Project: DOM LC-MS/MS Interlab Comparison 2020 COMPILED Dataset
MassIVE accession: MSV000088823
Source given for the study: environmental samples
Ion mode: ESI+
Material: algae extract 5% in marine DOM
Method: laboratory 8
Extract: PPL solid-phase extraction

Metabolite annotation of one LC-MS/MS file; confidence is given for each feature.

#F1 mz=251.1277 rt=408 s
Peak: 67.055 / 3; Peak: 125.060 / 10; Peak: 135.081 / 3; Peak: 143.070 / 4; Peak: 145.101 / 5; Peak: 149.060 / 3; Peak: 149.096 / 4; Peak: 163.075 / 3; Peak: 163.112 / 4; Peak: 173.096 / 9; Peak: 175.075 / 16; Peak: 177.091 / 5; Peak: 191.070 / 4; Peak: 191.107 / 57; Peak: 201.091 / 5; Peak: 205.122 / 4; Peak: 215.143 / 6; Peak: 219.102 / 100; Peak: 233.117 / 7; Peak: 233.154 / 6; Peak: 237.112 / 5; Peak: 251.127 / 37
Ion formula C14H19O4+; adduct and structure open.

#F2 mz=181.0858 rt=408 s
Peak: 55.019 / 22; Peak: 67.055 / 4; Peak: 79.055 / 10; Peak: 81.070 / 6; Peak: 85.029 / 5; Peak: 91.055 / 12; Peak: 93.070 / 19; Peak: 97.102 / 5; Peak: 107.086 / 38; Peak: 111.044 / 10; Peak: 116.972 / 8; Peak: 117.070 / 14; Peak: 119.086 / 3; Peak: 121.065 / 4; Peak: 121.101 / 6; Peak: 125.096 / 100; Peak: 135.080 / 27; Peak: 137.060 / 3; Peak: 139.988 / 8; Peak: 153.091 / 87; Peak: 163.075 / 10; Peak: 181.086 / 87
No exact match. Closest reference: 4-Methylcatechol, Cc1ccc(O)c(O)c1 ([M+H]+ 125.0597), shifted by +56.0262 (+C3H4O). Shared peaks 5, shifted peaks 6. Likely C10H12O3, observed as [M+H]+. The scaffold is a hypothesis.

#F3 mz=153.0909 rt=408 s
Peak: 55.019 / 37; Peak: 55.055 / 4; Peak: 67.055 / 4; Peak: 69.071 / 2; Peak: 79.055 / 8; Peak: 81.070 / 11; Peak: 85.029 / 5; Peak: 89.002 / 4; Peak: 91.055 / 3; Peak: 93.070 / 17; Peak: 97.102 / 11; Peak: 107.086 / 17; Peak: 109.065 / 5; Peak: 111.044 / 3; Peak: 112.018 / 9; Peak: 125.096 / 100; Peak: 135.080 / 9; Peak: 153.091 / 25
Ion formula C9H13O2+; adduct and structure open.

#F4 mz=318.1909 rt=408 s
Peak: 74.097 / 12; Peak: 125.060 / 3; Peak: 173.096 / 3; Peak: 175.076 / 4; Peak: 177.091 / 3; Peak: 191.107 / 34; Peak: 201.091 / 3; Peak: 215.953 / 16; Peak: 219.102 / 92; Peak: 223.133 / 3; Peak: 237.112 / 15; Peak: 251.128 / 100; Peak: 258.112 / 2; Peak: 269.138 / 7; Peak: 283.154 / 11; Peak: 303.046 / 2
Ion formula C15H28NO6+; adduct and structure open.

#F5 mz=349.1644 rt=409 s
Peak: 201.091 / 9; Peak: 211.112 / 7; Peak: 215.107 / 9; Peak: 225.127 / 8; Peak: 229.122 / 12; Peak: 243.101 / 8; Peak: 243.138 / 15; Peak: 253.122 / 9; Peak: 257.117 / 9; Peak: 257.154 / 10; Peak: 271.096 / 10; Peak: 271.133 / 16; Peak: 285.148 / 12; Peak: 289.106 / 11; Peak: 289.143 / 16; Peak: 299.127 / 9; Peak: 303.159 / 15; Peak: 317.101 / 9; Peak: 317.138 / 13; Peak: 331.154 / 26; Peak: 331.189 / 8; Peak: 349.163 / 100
No annotation.

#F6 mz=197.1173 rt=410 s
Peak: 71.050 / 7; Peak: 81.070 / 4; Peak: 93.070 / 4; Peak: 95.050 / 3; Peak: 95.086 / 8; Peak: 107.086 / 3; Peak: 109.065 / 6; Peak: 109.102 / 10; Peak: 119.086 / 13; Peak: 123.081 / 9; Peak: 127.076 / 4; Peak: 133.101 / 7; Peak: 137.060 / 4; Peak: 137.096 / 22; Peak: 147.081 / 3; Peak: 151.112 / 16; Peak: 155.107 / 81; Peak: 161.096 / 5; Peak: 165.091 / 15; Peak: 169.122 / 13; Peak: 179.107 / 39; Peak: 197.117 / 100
Ion formula C11H17O3+; adduct and structure open.

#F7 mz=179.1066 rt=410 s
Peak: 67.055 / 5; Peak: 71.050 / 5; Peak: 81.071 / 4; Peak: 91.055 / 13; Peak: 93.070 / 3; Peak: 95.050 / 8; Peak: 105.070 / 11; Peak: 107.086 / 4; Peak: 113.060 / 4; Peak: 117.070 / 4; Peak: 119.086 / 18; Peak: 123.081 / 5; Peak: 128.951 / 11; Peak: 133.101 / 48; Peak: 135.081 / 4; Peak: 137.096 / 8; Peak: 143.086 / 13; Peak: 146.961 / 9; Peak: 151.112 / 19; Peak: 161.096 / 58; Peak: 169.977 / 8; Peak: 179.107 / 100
Ion formula C11H15O2+; adduct and structure open.

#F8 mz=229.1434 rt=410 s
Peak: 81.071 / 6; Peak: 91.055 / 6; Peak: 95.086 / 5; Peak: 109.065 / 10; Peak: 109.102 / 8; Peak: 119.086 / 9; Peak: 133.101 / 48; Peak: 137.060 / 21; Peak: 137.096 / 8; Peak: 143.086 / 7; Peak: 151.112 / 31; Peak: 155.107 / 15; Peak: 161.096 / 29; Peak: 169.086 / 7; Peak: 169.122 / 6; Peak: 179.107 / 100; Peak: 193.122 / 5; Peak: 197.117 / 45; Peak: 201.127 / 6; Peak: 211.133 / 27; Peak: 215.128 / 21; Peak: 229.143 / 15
Likely formula C12H20O4 ([M+H]+, ion C12H21O4+).

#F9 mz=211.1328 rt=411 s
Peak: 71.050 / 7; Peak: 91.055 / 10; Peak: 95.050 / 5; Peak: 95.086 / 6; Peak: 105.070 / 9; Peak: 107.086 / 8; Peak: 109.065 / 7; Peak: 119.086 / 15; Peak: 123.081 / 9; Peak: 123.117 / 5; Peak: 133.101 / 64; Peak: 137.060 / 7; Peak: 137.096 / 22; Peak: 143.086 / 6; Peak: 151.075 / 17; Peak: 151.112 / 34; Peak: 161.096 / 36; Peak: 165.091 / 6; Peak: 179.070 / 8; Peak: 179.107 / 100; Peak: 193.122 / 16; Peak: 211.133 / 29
Level 3: related to the [M+H]+ ion of Methyl jasmonate, CCC=CCC1C(=O)CCC1CC(=O)OC, with -CH2 (-14.0157 Da). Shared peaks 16, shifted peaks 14. Ion C12H19O3+, neutral C12H18O3. Reads as one CH2 fewer (demethylated form or lower homolog). Treat the relationship as a lead only. May be an in-source fragment of F8.

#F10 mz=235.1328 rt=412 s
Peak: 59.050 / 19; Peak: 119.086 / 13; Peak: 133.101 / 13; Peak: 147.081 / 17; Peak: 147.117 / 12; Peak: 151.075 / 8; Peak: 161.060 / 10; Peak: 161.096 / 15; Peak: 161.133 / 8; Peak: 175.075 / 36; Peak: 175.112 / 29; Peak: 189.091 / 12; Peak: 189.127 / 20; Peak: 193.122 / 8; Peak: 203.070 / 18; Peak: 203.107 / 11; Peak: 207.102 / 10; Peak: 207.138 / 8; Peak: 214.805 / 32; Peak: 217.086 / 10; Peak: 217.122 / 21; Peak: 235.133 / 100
Ion formula C14H19O3+; adduct and structure open.

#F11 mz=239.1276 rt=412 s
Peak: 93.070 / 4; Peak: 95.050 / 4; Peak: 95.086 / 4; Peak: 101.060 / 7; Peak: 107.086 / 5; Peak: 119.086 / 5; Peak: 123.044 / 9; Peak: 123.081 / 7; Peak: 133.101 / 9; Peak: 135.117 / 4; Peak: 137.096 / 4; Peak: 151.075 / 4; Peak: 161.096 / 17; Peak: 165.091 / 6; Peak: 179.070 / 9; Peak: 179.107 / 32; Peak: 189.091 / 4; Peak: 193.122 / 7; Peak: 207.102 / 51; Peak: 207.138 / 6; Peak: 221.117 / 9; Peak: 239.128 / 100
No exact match. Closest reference: Methyl jasmonate, CCC=CCC1C(=O)CCC1CC(=O)OC ([M+H]+ 225.1485), shifted by +13.9793 (+O -H2). 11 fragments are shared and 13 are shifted. So [M+H]+ of C13H18O4. The formula is firmer than the structure.

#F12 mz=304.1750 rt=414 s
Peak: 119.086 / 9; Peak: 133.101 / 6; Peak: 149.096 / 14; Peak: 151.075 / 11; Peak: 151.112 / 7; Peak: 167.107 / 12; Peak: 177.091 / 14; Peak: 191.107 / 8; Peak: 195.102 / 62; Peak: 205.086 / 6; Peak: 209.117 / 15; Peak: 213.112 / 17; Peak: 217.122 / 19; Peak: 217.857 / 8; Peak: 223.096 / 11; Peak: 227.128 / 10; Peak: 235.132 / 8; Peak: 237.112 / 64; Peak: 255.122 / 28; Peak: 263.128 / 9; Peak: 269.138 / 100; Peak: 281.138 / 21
Ion formula C14H26NO6+; adduct and structure open.

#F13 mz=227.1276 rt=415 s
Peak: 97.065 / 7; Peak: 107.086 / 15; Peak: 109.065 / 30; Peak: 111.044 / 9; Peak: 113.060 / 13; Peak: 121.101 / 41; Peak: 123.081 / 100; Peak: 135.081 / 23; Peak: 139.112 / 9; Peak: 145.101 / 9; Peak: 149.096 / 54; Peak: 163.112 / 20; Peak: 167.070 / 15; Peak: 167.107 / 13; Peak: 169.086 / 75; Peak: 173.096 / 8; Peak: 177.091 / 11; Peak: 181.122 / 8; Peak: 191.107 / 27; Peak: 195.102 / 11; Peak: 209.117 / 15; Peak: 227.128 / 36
Ion formula C12H19O4+; adduct and structure open.

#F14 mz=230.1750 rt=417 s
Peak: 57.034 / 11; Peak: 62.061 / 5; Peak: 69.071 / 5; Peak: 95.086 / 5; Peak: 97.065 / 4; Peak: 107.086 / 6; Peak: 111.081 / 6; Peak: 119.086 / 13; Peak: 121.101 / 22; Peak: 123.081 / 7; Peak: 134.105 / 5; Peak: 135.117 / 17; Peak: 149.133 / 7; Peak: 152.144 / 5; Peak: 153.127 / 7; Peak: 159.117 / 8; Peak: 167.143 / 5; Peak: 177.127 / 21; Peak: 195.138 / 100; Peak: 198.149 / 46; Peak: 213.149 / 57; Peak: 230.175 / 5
Ion formula C12H24NO3+; adduct and structure open.

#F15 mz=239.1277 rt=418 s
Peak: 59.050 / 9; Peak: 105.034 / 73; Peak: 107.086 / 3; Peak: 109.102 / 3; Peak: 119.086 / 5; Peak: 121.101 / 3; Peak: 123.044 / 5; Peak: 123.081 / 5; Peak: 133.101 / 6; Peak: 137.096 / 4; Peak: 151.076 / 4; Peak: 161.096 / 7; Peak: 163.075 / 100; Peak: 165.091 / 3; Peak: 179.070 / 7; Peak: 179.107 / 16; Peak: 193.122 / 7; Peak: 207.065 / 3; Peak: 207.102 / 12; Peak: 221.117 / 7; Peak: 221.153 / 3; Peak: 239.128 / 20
Likely formula C13H18O4 ([M+H]+, ion C13H19O4+). Likely class: Benzene and substituted derivatives.

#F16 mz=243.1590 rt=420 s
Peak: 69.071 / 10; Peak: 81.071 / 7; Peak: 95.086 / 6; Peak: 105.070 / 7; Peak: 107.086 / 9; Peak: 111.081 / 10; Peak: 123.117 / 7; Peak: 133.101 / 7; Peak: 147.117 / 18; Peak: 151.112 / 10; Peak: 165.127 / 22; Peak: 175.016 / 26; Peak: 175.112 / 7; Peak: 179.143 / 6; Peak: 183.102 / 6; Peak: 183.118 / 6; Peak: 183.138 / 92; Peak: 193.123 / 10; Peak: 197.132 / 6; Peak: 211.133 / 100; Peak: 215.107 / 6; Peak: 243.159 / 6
Ion formula C13H23O4+; adduct and structure open.

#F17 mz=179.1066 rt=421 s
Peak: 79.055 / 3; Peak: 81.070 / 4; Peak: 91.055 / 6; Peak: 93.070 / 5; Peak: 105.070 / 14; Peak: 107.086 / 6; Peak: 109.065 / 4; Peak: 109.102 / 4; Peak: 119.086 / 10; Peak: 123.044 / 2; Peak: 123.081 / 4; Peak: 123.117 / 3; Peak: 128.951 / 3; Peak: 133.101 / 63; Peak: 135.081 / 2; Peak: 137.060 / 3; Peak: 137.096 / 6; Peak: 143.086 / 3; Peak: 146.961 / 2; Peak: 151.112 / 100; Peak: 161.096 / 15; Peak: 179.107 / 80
Ion formula C11H15O2+; adduct and structure open.

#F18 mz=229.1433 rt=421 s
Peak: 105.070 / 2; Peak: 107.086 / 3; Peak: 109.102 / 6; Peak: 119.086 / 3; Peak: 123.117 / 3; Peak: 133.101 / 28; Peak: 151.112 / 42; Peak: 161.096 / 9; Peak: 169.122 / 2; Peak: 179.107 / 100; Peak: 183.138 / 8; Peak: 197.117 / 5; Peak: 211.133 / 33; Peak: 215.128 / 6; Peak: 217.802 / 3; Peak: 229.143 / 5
Ion formula C12H21O4+; adduct and structure open.

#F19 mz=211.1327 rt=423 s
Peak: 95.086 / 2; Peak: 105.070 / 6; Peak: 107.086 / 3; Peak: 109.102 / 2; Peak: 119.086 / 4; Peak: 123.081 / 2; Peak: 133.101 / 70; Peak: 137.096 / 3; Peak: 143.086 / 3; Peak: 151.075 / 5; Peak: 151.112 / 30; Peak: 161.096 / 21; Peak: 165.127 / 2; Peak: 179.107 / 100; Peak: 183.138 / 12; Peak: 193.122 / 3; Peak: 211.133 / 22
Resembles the [M+H]+ spectrum of Methyl jasmonate (CCC=CCC1C(=O)CCC1CC(=O)OC, m/z 225.1485); the precursor differs by -CH2. 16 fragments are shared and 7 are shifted. So [M+H]+ of C12H18O3. Likely change: one CH2 fewer (demethylated form or lower homolog). Treat the relationship as a lead only. Possibly an in-source product of F16.

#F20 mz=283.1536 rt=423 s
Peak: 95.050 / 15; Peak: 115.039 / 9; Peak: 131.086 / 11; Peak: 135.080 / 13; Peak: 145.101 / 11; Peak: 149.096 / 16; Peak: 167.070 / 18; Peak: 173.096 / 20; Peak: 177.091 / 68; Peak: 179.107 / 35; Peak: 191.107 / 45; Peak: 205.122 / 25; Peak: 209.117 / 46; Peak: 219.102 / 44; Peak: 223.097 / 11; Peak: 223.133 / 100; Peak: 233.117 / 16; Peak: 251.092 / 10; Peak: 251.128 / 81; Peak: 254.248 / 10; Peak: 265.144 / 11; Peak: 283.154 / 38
Ion formula C15H23O5+; adduct and structure open.

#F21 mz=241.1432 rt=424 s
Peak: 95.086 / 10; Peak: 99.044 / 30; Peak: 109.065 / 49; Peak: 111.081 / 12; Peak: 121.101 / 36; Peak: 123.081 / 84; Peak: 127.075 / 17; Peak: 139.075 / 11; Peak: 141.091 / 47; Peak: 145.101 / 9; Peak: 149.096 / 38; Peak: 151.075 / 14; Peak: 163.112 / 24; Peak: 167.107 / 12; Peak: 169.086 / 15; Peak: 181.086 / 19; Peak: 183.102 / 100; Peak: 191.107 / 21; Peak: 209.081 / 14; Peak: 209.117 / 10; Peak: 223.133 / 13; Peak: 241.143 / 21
Ion formula C13H21O4+; adduct and structure open.

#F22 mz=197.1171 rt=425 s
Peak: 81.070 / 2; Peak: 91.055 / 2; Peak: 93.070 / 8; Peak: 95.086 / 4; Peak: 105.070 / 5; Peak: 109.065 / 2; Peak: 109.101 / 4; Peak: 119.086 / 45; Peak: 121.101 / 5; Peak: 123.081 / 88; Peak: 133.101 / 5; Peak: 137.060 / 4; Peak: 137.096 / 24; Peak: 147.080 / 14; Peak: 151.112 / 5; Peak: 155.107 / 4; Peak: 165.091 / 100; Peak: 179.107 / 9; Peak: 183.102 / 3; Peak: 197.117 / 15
Ion formula C11H17O3+; adduct and structure open.

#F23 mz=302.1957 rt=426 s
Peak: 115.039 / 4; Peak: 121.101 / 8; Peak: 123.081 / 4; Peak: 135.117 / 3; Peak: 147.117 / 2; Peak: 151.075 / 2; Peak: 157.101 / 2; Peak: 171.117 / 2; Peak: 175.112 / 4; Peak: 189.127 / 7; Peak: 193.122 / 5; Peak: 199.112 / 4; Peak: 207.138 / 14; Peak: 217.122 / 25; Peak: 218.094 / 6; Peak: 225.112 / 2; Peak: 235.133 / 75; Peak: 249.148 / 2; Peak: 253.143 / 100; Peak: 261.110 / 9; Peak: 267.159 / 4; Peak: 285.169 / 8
Ion formula C15H28NO5+; adduct and structure open.

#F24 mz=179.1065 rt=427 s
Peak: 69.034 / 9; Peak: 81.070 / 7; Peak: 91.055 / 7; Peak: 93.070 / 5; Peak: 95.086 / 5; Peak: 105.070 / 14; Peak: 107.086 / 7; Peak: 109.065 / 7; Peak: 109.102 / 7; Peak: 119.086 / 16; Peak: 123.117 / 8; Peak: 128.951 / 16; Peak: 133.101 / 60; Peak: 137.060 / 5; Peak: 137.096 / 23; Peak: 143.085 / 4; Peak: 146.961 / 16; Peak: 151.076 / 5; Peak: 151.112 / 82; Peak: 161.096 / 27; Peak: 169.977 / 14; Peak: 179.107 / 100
Ion formula C11H15O2+; adduct and structure open.

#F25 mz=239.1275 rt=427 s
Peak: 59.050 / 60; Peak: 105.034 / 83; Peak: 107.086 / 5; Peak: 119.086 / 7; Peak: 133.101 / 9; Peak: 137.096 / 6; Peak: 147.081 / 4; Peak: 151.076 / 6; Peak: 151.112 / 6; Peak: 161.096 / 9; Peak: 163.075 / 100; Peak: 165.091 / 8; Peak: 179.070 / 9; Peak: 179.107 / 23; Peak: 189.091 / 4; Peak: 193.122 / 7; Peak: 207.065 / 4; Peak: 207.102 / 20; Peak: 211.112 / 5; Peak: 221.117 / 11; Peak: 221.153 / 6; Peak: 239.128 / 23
Likely formula C13H18O4 ([M+H]+, ion C13H19O4+). Likely class: Benzene and substituted derivatives.
